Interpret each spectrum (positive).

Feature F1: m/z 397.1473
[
52.0588 | 5
97.9857 | 6
98.0765 | 6
107.0722 | 6
119.0496 | 16 "C8H7O+"
143.8993 | 5
147.0443 | 100 "C9H7O2+"
305.0672 | 7
397.1475 | 85 "C17H26NaO9+ precursor"
]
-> C17H26NaO9+; most likely C17H26O9 as [M+Na]+. No structure assigned. Another ion of the same compound would help confirm this. Confidence 0.91. Retention time: 67 s.

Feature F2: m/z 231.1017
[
83.0499 | 21 "C5H7O+"
95.0498 | 94 "C6H7O+"
107.0497 | 100 "C7H7O+"
145.0650 | 23 "C10H9O+"
147.0443 | 61 "C9H7O2+"
171.0806 | 17 "C12H11O+"
173.0601 | 61 "C11H9O2+"
185.0965 | 26 "C13H13O+"
213.0910 | 21 "C14H13O2+"
231.1009 | 24 "C14H15O3+ precursor"
]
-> The ion is C14H15O3+. Confidence 1.00. Retention time: 71 s.

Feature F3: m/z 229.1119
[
91.9701 | 9
111.0922 | 4 "C6H11N2+"
158.0748 | 11 "C6H12N3S+"
169.0863 | 5
170.0750 | 95 "C7H12N3S+"
183.0926 | 7
188.0856 | 27 "C7H14N3OS+"
198.0700 | 100 "C8H12N3OS+"
211.1007 | 5 "C9H15N4S+"
229.1124 | 74 "C9H17N4OS+ precursor"
]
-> C9H17N4OS+; most likely C9H16N4OS as [M+H]+. No structure assigned. Confidence 0.99. Retention time: 73 s.
Candidates for C9H16N4OS [M+H]+, with the chance of each: CNC(=O)CSc1n[nH]c(C(C)(C)C)n1 (in silico) (0.15) | not listed (0.85)

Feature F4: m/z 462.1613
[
85.0292 | 3
141.0190 | 2
145.0285 | 23 "C9H5O2+"
163.0382 | 2
177.0548 | 100 "C10H9O3+"
269.1013 | 4
353.0854 | 3
]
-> C19H28NO12+; most likely C19H24O12 as [M+NH4]+. No structure assigned. Confidence 0.95. Retention time: 75 s.

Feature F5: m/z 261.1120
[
95.0496 | 34 "C6H7O+"
125.0600 | 14 "C7H9O2+"
137.0597 | 100 "C8H9O2+"
163.0756 | 18 "C10H11O2+"
177.0542 | 12 "C10H9O3+"
183.0800 | 16 "C13H11O+"
203.0702 | 20 "C12H11O3+"
211.0754 | 12 "C14H11O2+"
237.9083 | 25
243.1012 | 17 "C15H15O3+"
]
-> The ion is C15H17O4+. Confidence 0.99. Retention time: 77 s.

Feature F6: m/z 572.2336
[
69.0342 | 4 "C4H5O+"
83.0498 | 10 "C5H7O+"
111.0443 | 5 "C6H7O2+"
147.0440 | 100 "C9H7O2+"
216.1230 | 8 "C10H18NO4+"
244.1176 | 15 "C11H18NO5+"
262.1282 | 18 "C11H20NO6+"
293.1017 | 21 "C15H17O6+"
536.2112 | 5
554.2204 | 4
]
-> The ion is C26H38NO13+. Confidence 0.95. Retention time: 77 s.

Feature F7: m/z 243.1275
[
65.0695 | 2
72.9378 | 3
91.9625 | 5
133.8864 | 3
158.0749 | 12 "C6H12N3S+"
170.0747 | 91 "C7H12N3S+"
188.0851 | 24 "C7H14N3OS+"
198.0697 | 100 "C8H12N3OS+"
221.0057 | 3
243.1274 | 97 "C10H19N4OS+ precursor"
]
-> C10H19N4OS+; most likely C10H18N4OS as [M+H]+. No structure assigned. Confidence 1.00. Retention time: 86 s.
Candidates for C10H18N4OS [M+H]+, with the chance of each: CCNC(=O)CSc1n[nH]c(C(C)(C)C)n1 (0.31) | CN(C)C(=O)CSc1n[nH]c(C(C)(C)C)n1 (0.25) | not listed (0.44)

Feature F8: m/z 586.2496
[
83.0498 | 9 "C5H7O+"
86.0972 | 4
111.0444 | 6 "C6H7O2+"
119.0493 | 5 "C8H7O+"
147.0440 | 100 "C9H7O2+"
230.1389 | 8 "C11H20NO4+"
258.1345 | 17 "C12H20NO5+"
275.0938 | 5
276.1440 | 18 "C12H22NO6+"
293.1019 | 22 "C15H17O6+"
]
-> C27H40NO13+; most likely C27H39NO13 as [M+H]+. No structure assigned. Class: Cinnamic acids and derivatives. Confidence 0.96. Retention time: 86 s.

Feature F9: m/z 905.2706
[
69.0344 | 6 "C4H5O+"
83.0499 | 8 "C5H7O+"
111.0444 | 6 "C6H7O2+"
119.0493 | 6 "C8H7O+"
121.0287 | 95 "C7H5O2+"
147.0441 | 100 "C9H7O2+"
271.0601 | 33 "C15H11O5+"
289.0705 | 25 "C15H13O6+"
293.1020 | 18 "C15H17O6+"
313.0710 | 6 "C17H13O6+"
]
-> C42H49O22+; most likely C42H48O22 as [M+H]+. No structure assigned. Confidence 0.94. Retention time: 87 s.

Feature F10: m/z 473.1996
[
84.9602 | 3
85.0291 | 3 "C4H5O2+"
147.0448 | 3 "C9H7O2+"
203.0529 | 10 "C6H12NaO6+"
249.1461 | 10 "C13H22NaO3+"
293.1363 | 4 "C14H22NaO5+"
311.1469 | 29 "C14H24NaO6+"
311.1800 | 3
411.1987 | 3 "C19H32NaO8+"
473.1998 | 100 "C20H34NaO11+ precursor"
]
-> C20H34NaO11+; most likely C20H34O11 as [M+Na]+. No structure assigned. Confidence 0.94. Retention time: 88 s.

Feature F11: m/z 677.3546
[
91.9703 | 5
100.0763 | 5 "C5H10NO+"
119.0496 | 6 "C8H7O+"
123.0441 | 5 "C7H7O2+"
147.0443 | 39 "C9H7O2+"
165.0548 | 10 "C9H9O3+"
221.1290 | 5 "C12H17N2O2+"
222.1126 | 100 "C12H16NO3+"
293.1860 | 52 "C16H25N2O3+"
677.3539 | 68 "C37H49N4O8+ precursor"
]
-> C37H49N4O8+; most likely C37H48N4O8 as [M+H]+. No structure assigned. Class: Phenols. Confidence 0.97. Retention time: 92 s.

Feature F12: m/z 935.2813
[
69.0343 | 5 "C4H5O+"
83.0499 | 9 "C5H7O+"
111.0444 | 4 "C6H7O2+"
121.0287 | 84 "C7H5O2+"
145.0285 | 25 "C9H5O2+"
177.0546 | 100 "C10H9O3+"
271.0598 | 28 "C15H11O5+"
289.0701 | 20 "C15H13O6+"
323.1132 | 23 "C16H19O7+"
433.1103 | 4
]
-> The ion is C43H51O23+. Confidence 0.92. Retention time: 92 s.

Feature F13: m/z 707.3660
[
100.0759 | 4 "C5H10NO+"
123.0444 | 14 "C7H7O2+"
145.0284 | 47 "C9H5O2+"
165.0542 | 14 "C9H9O3+"
177.0545 | 73 "C10H9O3+"
221.1290 | 6 "C12H17N2O2+"
222.1123 | 100 "C12H16NO3+"
293.1857 | 57 "C16H25N2O3+"
531.3165 | 5
707.3641 | 64 "C38H51N4O9+ precursor"
]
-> C38H51N4O9+; most likely C38H50N4O9 as [M+H]+. No structure assigned. Confidence 0.99. Retention time: 96 s.
Candidates for C38H50N4O9 [M+H]+, with the chance of each: COc1cc(C=CC(=O)N(CCCCNCCCNC(=O)CCc2ccc(O)c(O)c2)CCCNC(=O)CCc2ccc(O)c(O)c2)ccc1O (in silico) (0.08) | COc1cc(C=CC(=O)NCCCN(CCCCNCCCNC(=O)CCc2ccc(O)c(O)c2)C(=O)CCc2ccc(O)c(O)c2)ccc1O (in silico) (0.05) | not listed (0.87)

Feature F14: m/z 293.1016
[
69.0344 | 7 "C4H5O+"
83.0499 | 5 "C5H7O+"
85.0291 | 3
91.0548 | 2
111.0444 | 5 "C6H7O2+"
119.0493 | 11 "C8H7O+"
129.0550 | 2
147.0442 | 100 "C9H7O2+"
]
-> The ion is C15H17O6+. Class: Cinnamic acids and derivatives. Confidence 0.99. Retention time: 103 s.

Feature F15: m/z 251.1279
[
105.0707 | 10 "C8H9+"
107.0495 | 15 "C7H7O+"
121.0651 | 14 "C8H9O+"
145.1015 | 54 "C11H13+"
159.1168 | 13 "C12H15+"
163.1118 | 100 "C11H15O+"
173.0964 | 19 "C12H13O+"
187.1123 | 40 "C13H15O+"
205.1222 | 14 "C13H17O2+"
215.1069 | 22 "C14H15O2+"
]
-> The ion is C14H19O4+. Confidence 1.00. Retention time: 107 s.

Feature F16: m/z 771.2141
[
69.0340 | 5 "C4H5O+"
83.0497 | 12 "C5H7O+"
111.0443 | 10 "C6H7O2+"
137.0591 | 4 "C8H9O2+"
145.0281 | 30 "C9H5O2+"
177.0543 | 100 "C10H9O3+"
269.0442 | 4
287.0571 | 8
287.0900 | 7
323.1123 | 34 "C16H19O7+"
]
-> The ion is C37H39O18+. Class: Flavonoids. Confidence 0.99. Retention time: 112 s.

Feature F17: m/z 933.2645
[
69.0341 | 5 "C4H5O+"
83.0497 | 12 "C5H7O+"
85.0287 | 4
117.0338 | 5 "C8H5O+"
145.0280 | 22 "C9H5O2+"
177.0542 | 100 "C10H9O3+"
243.1006 | 6
287.0542 | 70
287.0868 | 4
323.1111 | 36
]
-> The ion is C43H49O23+. Class: Flavonoids. Confidence 1.00. Retention time: 117 s.

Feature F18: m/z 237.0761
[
148.0523 | 4 "C9H8O2+•"
176.0466 | 12 "C10H8O3+•"
178.0623 | 5 "C10H10O3+•"
191.0343 | 5
193.0495 | 8 "C10H9O4+"
204.0419 | 7 "C11H8O4+•"
207.0294 | 13 "C10H7O5+"
213.9232 | 4
222.0519 | 14 "C11H10O5+•"
237.0758 | 100 "C12H13O5+ precursor"
]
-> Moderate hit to 6,7,8-trimethoxychromen-2-one, c12oc(=O)ccc1cc(OC)c(OC)c2OC; C12H12O5 as [M+H]+. The formula is firmer than the structure. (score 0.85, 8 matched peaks). Retention time: 126 s.

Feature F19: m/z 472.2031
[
71.0500 | 51 "C4H7O+"
75.0447 | 9 "C3H7O2+"
83.0499 | 13 "C5H7O+"
85.0291 | 100 "C4H5O2+"
90.9773 | 7
111.0446 | 11 "C6H7O2+"
129.0549 | 43 "C6H9O3+"
147.0654 | 13 "C6H11O4+"
275.1123 | 8 "C12H19O7+"
293.1218 | 32
]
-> The ion is C18H34NO13+. Class: Organooxygen compounds. Confidence 0.94. Retention time: 131 s.

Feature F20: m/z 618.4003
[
85.0290 | 23 "C4H5O2+"
114.0917 | 100 "C6H12NO+"
121.1016 | 13 "C9H13+"
147.1169 | 19 "C11H15+"
157.1014 | 40 "C12H13+"
159.1169 | 14 "C12H15+"
253.1950 | 88 "C19H25+"
271.2058 | 27 "C19H27O+"
433.2589 | 13 "C25H37O6+"
618.4009 | 56 "C35H56NO8+ precursor"
]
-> C35H56NO8+; most likely C35H55NO8 as [M+H]+. No structure assigned. Confidence 0.98. Retention time: 144 s.
Candidates for C35H55NO8 [M+H]+, with the chance of each: CC(=O)N1CC(C)CCC12OC1CC3C4CC=C5CC(OC6OC(CO)C(O)C(O)C6O)CCC5(C)C4CCC3(C)C1C2C (in silico) (0.21) | not listed (0.79)

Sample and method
Organism or sample type: Solanum tuberosum
Instrument: Orbitrap
This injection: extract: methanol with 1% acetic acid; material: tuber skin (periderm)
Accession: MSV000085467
